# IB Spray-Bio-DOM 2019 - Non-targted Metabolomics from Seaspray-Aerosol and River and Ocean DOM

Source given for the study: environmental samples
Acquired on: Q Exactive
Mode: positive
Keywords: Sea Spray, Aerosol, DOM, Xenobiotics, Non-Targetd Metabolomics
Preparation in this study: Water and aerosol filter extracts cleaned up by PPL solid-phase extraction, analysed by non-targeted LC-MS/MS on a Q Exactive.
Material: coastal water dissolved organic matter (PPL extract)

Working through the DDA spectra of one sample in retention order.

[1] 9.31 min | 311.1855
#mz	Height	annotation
95.0856	0.149	C7H11+
107.0857	0.166	C8H11+
119.0857	0.156	C9H11+
121.1012	0.143	C9H13+
159.1172	0.145	C12H15+
209.1173	1.000	C12H17O3+
233.1536	0.171	C15H21O2+
237.1120	0.819	C13H17O4+
251.1645	0.393	C15H23O3+
255.1220	0.146	C13H19O5+
Result: The ion is C17H27O5+. Estimated probability 1.00.

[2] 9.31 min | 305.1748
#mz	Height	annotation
107.0856	0.194	C8H11+
121.1013	0.187	C9H13+
149.0963	0.217	C10H13O+
159.1170	0.186	C12H15+
171.1170	0.206	C13H15+
245.1541	0.282	C16H21O2+
259.1697	0.271	C17H23O2+
287.1645	0.338	C18H23O3+
287.2004	0.260
305.1735	1.000	C18H25O4+ precursor
Result: The ion is C18H25O4+. Estimated probability 0.99.

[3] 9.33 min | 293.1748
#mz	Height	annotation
145.1012	0.405	C11H13+
159.1170	0.367	C12H15+
173.1326	0.401	C13H17+
215.1432	0.416	C15H19O+
219.1382	0.748	C14H19O2+
247.1695	0.495	C16H23O2+
261.1488	0.388	C16H21O3+
275.1646	1.000	C17H23O3+
275.2005	0.450
293.1746	0.979	C17H25O4+ precursor
Result: The ion is C17H25O4+. Estimated probability 1.00.
